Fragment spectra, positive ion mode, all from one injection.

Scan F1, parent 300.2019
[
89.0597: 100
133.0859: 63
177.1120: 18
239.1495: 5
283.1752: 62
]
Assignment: Hexaethylene glycol, OCCOCCOCCOCCOCCOCCO; C12H26O7, [M+NH4]+. No standard was run. RT 1.9 min.
Candidates for C12H26O7 [M+NH4]+, with the chance of each: Hexaethylene glycol, OCCOCCOCCOCCOCCOCCO 95%; something else 5%
Peak formulas, by exact mass: 89.0597 C4H9O2+ (*CCOCCO); 133.0859 C6H13O3+ (*CCOCCOCCO); 239.1495 C10H23O6+ (*OCCOCCOCCOCCOCCO); 283.1752 C12H27O7+ (NH3 lost)

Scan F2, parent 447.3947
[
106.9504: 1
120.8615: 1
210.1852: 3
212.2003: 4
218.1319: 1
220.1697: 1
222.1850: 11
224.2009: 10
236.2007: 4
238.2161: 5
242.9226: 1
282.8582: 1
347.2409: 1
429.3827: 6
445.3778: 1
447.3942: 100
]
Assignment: Composition C28H51N2O2+; not identified further. RT 3.4 min.
Peak formulas, by exact mass: 210.1852 C13H24NO+; 212.2003 C13H26NO+; 220.1697 C14H22NO+; 222.1850 C14H24NO+; 224.2009 C14H26NO+; 236.2007 C15H26NO+; 238.2161 C15H28NO+; 429.3827 C28H49N2O+ (H2O lost); 447.3942 C28H51N2O2+ (precursor)

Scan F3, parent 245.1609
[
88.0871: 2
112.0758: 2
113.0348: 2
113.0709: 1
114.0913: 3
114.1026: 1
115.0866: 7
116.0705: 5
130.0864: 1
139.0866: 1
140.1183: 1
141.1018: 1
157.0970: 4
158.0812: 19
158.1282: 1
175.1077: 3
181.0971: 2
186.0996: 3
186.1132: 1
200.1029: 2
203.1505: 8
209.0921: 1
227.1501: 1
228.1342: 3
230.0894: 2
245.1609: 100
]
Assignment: Likely formula C10H20N4O3 ([M+H]+, ion C10H21N4O3+). RT 0.4 min.
Candidates for C10H20N4O3 [M+H]+, with the chance of each: CC(=O)NC(CCCNC(=N)N(C)C)C(=O)O (in silico) 11%; CCNC(N)=NCCCC(NC(C)=O)C(=O)O 7%; CN=C(NC)NCCCC(NC(C)=O)C(=O)O (in silico) 4%; something else 78%
Peak formulas, by exact mass: 88.0871 C3H10N3+ (C7H11NO3 lost); 112.0758 C6H10NO+ (C4H11N3O2 lost); 113.0348 C4H5N2O2+ (C6H16N2O lost); 113.0709 C5H9N2O+ (C5H12N2O2 lost); 114.0913 C6H12NO+ (C4H9N3O2 lost); 115.0866 C5H11N2O+ (C5H10N2O2 lost); 116.0705 C5H10NO2+ (C5H11N3O lost); 139.0866 C7H11N2O+ (C3H10N2O2 lost); 141.1018 C7H13N2O+ (C3H8N2O2 lost); 157.0970 C7H13N2O2+ (C3H8N2O lost); 158.0812 C7H12NO3+ (C3H9N3 lost); 158.1282 C7H16N3O+ (C3H5NO2 lost); 175.1077 C7H15N2O3+ (C3H6N2 lost); 181.0971 C9H13N2O2+ (CH8N2O lost); 200.1029 C8H14N3O3+ (C2H7N lost); 203.1505 C8H19N4O2+ (C2H2O lost); 227.1501 C10H19N4O2+ (H2O lost); 228.1342 C10H18N3O3+ (NH3 lost); 245.1609 C10H21N4O3+ (precursor)

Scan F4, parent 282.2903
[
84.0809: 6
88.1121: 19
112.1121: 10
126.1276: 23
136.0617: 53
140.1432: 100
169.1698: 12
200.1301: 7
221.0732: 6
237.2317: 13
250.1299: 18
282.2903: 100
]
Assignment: Composition C17H36N3+; not identified further. Possibly formed in the source. RT 0.6 min.
Peak formulas, by exact mass: 84.0809 C5H10N+ (C12H26N2 lost); 88.1121 C5H14N+ (C12H22N2 lost); 112.1121 C7H14N+ (C10H22N2 lost); 126.1276 C8H16N+ (C9H20N2 lost); 140.1432 C9H18N+ (C8H18N2 lost); 169.1698 C10H21N2+ (C7H15N lost); 237.2317 C15H29N2+ (C2H7N lost); 282.2903 C17H36N3+ (precursor)

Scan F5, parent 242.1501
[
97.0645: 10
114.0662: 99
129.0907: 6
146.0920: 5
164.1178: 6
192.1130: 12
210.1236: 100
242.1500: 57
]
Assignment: Likely formula C11H19N3O3 ([M+H]+, ion C11H20N3O3+). RT 0.6 min.
Peak formulas, by exact mass: 97.0645 C6H9O+ (C5H11N3O2 lost); 114.0662 C4H8N3O+ (C7H12O2 lost); 129.0907 C7H13O2+ (C4H7N3O lost); 146.0920 C5H12N3O2+ (C6H8O lost); 164.1178 C9H14N3+ (C2H6O3 lost); 192.1130 C10H14N3O+ (CH6O2 lost); 210.1236 C10H16N3O2+ (CH4O lost); 242.1500 C11H20N3O3+ (precursor)

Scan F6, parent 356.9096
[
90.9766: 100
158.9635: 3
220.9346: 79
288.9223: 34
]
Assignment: Unassigned. RT 3.3 min.

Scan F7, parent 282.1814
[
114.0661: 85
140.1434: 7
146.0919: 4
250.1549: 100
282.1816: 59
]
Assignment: Ion formula probably C14H24N3O3+. RT 2.6 min.
Peak formulas, by exact mass: 114.0661 C4H8N3O+ (C10H16O2 lost); 140.1434 C9H18N+ (C5H6N2O3 lost); 250.1549 C13H20N3O2+ (CH4O lost); 282.1816 C14H24N3O3+ (precursor)

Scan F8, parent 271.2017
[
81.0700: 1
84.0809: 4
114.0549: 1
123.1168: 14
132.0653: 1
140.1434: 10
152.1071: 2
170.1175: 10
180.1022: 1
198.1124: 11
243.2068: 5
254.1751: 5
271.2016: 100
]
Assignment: Likely formula C14H26N2O3 ([M+H]+, ion C14H27N2O3+). RT 0.5 min.
Candidates for C14H26N2O3 [M+H]+, with the chance of each: CC1(C)CC(N(C=O)CCCC(=O)O)CC(C)(C)N1 (in silico) 16%; CC1(C)CC(NC(=O)CCCC(=O)O)CC(C)(C)N1 5%; something else 79%
Peak formulas, by exact mass: 81.0700 C6H9+ (C8H18N2O3 lost); 84.0809 C5H10N+ (C9H17NO3 lost); 114.0549 C5H8NO2+ (C9H19NO lost); 123.1168 C9H15+ (C5H12N2O3 lost); 132.0653 C5H10NO3+ (C9H17N lost); 140.1434 C9H18N+ (C5H9NO3 lost); 152.1071 C9H14NO+ (C5H13NO2 lost); 170.1175 C9H16NO2+ (C5H11NO lost); 198.1124 C10H16NO3+ (C4H11N lost); 243.2068 C13H27N2O2+ (CO lost); 254.1751 C14H24NO3+ (NH3 lost); 271.2016 C14H27N2O3+ (precursor)

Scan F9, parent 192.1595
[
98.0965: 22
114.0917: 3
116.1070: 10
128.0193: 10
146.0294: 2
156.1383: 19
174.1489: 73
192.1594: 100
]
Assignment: Level 2: Triisopropanolamine | C9H21NO3 | [M+H]+ | CC(O)CN(CC(C)O)CC(C)O. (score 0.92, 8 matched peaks). RT 0.3 min.
Peak formulas, by exact mass: 98.0965 C6H12N+ (C3H10O3 lost); 114.0917 C6H12NO+ (C3H10O2 lost); 116.1070 C6H14NO+ (C3H8O2 lost); 156.1383 C9H18NO+ (2 H2O lost); 174.1489 C9H20NO2+ (H2O lost); 192.1594 C9H22NO3+ (precursor)

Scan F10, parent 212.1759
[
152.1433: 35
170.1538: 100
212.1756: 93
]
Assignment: Likely formula C11H21N3O ([M+H]+, ion C11H22N3O+). RT 3.0 min.
Peak formulas, by exact mass: 152.1433 C10H18N+ (CH4N2O lost); 170.1538 C10H20NO+ (CH2N2 lost); 212.1756 C11H22N3O+ (precursor)

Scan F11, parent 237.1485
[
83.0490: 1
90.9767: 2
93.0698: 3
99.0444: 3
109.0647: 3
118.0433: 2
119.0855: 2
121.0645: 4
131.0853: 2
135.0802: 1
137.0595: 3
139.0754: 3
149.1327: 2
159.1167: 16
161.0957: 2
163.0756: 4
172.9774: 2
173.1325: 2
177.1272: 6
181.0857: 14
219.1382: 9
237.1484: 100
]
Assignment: Composition C14H21O3+; not identified further. RT 3.4 min.
Peak formulas, by exact mass: 83.0490 C5H7O+ (C9H14O2 lost); 93.0698 C7H9+ (C7H12O3 lost); 99.0444 C5H7O2+ (C9H14O lost); 109.0647 C7H9O+ (C7H12O2 lost); 119.0855 C9H11+ (C5H10O3 lost); 121.0645 C8H9O+ (C6H12O2 lost); 131.0853 C10H11+ (C4H10O3 lost); 135.0802 C9H11O+ (C5H10O2 lost); 137.0595 C8H9O2+ (C6H12O lost); 139.0754 C8H11O2+ (C6H10O lost); 149.1327 C11H17+ (C3H4O3 lost); 159.1167 C12H15+ (C2H6O3 lost); 161.0957 C11H13O+ (C3H8O2 lost); 163.0756 C10H11O2+ (C4H10O lost); 173.1325 C13H17+ (CH2O2 + H2O lost); 177.1272 C12H17O+ (C2H4O2 lost); 181.0857 C10H13O3+ (C4H8 lost); 219.1382 C14H19O2+ (H2O lost); 237.1484 C14H21O3+ (precursor)

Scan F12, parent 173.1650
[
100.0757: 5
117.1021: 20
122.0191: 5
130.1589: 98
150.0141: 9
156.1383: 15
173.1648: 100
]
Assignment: Likely formula C9H20N2O ([M+H]+, ion C9H21N2O+). RT 3.5 min.
Candidates for C9H20N2O [M+H]+, with the chance of each: 1,1-dibutylurea, CCCCN(CCCC)C(N)=O 46%; something else 54%
Peak formulas, by exact mass: 100.0757 C5H10NO+ (C4H11N lost); 117.1021 C5H13N2O+ (C4H8 lost); 130.1589 C8H20N+ (HNCO lost); 156.1383 C9H18NO+ (NH3 lost); 173.1648 C9H21N2O+ (precursor)

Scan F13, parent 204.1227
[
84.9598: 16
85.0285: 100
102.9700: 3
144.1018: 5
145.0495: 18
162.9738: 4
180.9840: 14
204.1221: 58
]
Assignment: Composition C9H18NO4+; not identified further. RT 0.4 min.
Peak formulas, by exact mass: 85.0285 C4H5O2+ (C5H13NO2 lost); 144.1018 C7H14NO2+ (C2H4O2 lost); 145.0495 C6H9O4+ (C3H9N lost); 204.1221 C9H18NO4+ (precursor)

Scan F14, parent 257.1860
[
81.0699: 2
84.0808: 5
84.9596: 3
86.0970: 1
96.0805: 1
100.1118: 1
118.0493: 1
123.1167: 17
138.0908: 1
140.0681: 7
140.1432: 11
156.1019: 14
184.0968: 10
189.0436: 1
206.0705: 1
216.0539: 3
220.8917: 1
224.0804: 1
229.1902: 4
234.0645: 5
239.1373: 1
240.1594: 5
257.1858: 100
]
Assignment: Likely formula C13H24N2O3 ([M+H]+, ion C13H25N2O3+). RT 0.4 min.
Candidates for C13H24N2O3 [M+H]+, with the chance of each: CC1(C)CC(N(C=O)CCC(=O)O)CC(C)(C)N1 (in silico) 12%; CC1(C)CC(NC(=O)CCC(=O)O)CC(C)(C)N1 10%; something else 78%
Peak formulas, by exact mass: 81.0699 C6H9+ (C7H16N2O3 lost); 84.0808 C5H10N+ (C8H15NO3 lost); 86.0970 C5H12N+ (C8H13NO3 lost); 96.0805 C6H10N+ (C7H15NO3 lost); 100.1118 C6H14N+ (C7H11NO3 lost); 118.0493 C4H8NO3+ (C9H17N lost); 123.1167 C9H15+ (C4H10N2O3 lost); 138.0908 C8H12NO+ (C5H13NO2 lost); 140.1432 C9H18N+ (C4H7NO3 lost); 156.1019 C8H14NO2+ (C5H11NO lost); 184.0968 C9H14NO3+ (C4H11N lost); 229.1902 C12H25N2O2+ (CO lost); 240.1594 C13H22NO3+ (NH3 lost); 257.1858 C13H25N2O3+ (precursor)

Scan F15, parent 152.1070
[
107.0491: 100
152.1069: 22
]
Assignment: Composition C9H14NO+; not identified further. RT 0.4 min.
Peak formulas, by exact mass: 107.0491 C7H7O+ (C2H7N lost); 152.1069 C9H14NO+ (precursor)

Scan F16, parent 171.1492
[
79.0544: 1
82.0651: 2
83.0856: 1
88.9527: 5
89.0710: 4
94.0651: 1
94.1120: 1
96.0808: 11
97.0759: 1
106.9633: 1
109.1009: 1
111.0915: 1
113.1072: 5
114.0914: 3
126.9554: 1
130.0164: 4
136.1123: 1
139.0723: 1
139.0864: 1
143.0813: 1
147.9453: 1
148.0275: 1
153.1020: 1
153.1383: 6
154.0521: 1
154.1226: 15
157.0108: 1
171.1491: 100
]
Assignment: Likely formula C9H18N2O ([M+H]+, ion C9H19N2O+). RT 0.4 min.
Peak formulas, by exact mass: 79.0544 C6H7+ (C3H12N2O lost); 82.0651 C5H8N+ (C4H11NO lost); 83.0856 C6H11+ (C3H8N2O lost); 89.0710 C3H9N2O+ (C6H10 lost); 94.0651 C6H8N+ (C3H11NO lost); 96.0808 C6H10N+ (C3H9NO lost); 97.0759 C5H9N2+ (C4H10O lost); 109.1009 C8H13+ (CH6N2O lost); 111.0915 C6H11N2+ (C3H8O lost); 113.1072 C6H13N2+ (C3H6O lost); 114.0914 C6H12NO+ (C3H7N lost); 136.1123 C9H14N+ (H2O + NH3 lost); 153.1383 C9H17N2+ (H2O lost); 154.1226 C9H16NO+ (NH3 lost); 171.1491 C9H19N2O+ (precursor)

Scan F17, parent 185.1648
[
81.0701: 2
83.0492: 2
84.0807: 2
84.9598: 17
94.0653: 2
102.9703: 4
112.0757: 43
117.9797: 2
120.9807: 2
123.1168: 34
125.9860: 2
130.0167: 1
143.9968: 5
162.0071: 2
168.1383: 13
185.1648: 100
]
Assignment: Composition C10H21N2O+; not identified further. RT 0.4 min.
Peak formulas, by exact mass: 81.0701 C6H9+ (C4H12N2O lost); 94.0653 C6H8N+ (C4H13NO lost); 112.0757 C6H10NO+ (C4H11N lost); 123.1168 C9H15+ (CH6N2O lost); 168.1383 C10H18NO+ (NH3 lost); 185.1648 C10H21N2O+ (precursor)

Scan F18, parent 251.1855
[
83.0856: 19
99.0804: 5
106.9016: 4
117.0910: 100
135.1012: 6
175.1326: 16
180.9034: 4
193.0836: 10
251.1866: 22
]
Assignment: Likely formula C12H26O5 ([M+H]+, ion C12H27O5+). RT 2.6 min.
Candidates for C12H26O5 [M+H]+, with the chance of each: CC(O)COCC(C)OC(C)COCC(C)O 29%; Tetrapropylene glycol, CC(O)COC(C)COC(C)COC(C)CO 18%; CC(O)COC(C)COCC(C)OCC(C)O 17%; 1-[2-[2-(2-hydroxypropoxy)propoxy]propoxy]propan-2-ol, CC(O)COCC(C)OCC(C)OCC(C)O 9%; 3-[3-[3-(3-hydroxypropoxy)propoxy]propoxy]propan-1-ol, OCCCOCCCOCCCOCCCO 9%; something else 18%
Peak formulas, by exact mass: 83.0856 C6H11+ (C6H16O5 lost); 99.0804 C6H11O+ (C6H16O4 lost); 117.0910 C6H13O2+ (C6H14O3 lost); 135.1012 C6H15O3+ (C6H12O2 lost); 175.1326 C9H19O3+ (C3H8O2 lost); 251.1866 C12H27O5+ (precursor)

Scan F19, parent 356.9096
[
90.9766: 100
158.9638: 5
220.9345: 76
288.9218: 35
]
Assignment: No confident match or formula. RT 3.4 min.

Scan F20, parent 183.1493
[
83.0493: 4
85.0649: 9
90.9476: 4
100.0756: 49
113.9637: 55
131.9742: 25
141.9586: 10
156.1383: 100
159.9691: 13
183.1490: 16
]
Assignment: Likely formula C10H18N2O ([M+H]+, ion C10H19N2O+). RT 3.0 min.
Peak formulas, by exact mass: 83.0493 C5H7O+ (C5H12N2 lost); 85.0649 C5H9O+ (C5H10N2 lost); 100.0756 C5H10NO+ (C5H9N lost); 156.1383 C9H18NO+ (HCN lost); 183.1490 C10H19N2O+ (precursor)

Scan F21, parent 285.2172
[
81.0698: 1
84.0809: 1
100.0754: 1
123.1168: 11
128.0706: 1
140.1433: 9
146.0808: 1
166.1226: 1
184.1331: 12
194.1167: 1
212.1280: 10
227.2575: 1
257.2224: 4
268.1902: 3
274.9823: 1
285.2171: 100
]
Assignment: Ion formula probably C15H29N2O3+. RT 1.0 min.
Peak formulas, by exact mass: 81.0698 C6H9+; 84.0809 C5H10N+; 100.0754 C5H10NO+ (C10H19NO2 lost); 123.1168 C9H15+ (C6H14N2O3 lost); 128.0706 C6H10NO2+ (C9H19NO lost); 140.1433 C9H18N+ (C6H11NO3 lost); 146.0808 C6H12NO3+ (C9H17N lost); 166.1226 C10H16NO+ (C5H13NO2 lost); 184.1331 C10H18NO2+ (C5H11NO lost); 212.1280 C11H18NO3+ (C4H11N lost); 257.2224 C14H29N2O2+ (CO lost); 268.1902 C15H26NO3+ (NH3 lost); 285.2171 C15H29N2O3+ (precursor)

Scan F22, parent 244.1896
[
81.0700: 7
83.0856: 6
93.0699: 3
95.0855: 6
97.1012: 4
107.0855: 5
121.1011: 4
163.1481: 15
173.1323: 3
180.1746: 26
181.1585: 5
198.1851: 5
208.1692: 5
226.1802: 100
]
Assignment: Likely formula C13H25NO3 ([M+H]+, ion C13H26NO3+). RT 3.6 min.
Candidates for C13H25NO3 [M+H]+, with the chance of each: 13-amino-13-oxotridecanoic acid, NC(=O)CCCCCCCCCCCC(=O)O (in silico) 21%; something else 79%
Peak formulas, by exact mass: 81.0700 C6H9+ (C7H17NO3 lost); 83.0856 C6H11+ (C7H15NO3 lost); 95.0855 C7H11+ (C6H15NO3 lost); 97.1012 C7H13+ (C6H13NO3 lost); 107.0855 C8H11+ (C5H15NO3 lost); 121.1011 C9H13+ (C4H13NO3 lost); 163.1481 C12H19+ (CH7NO3 lost); 180.1746 C12H22N+ (CH2O2 + H2O lost); 181.1585 C12H21O+ (CH5NO2 lost); 198.1851 C12H24NO+ (CH2O2 lost); 208.1692 C13H22NO+ (2 H2O lost); 226.1802 C13H24NO2+ (H2O lost)

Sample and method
Sample origin: Tunicata
Instrument: Q Exactive
Preparation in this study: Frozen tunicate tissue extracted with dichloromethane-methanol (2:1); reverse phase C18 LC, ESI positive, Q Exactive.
Sample: method: C18 reverse phase, ESI positive, Q Exactive; material: tunicate tissue; strain: Polysyncraton millepore; extract: dichloromethane-methanol (2:1)
Study: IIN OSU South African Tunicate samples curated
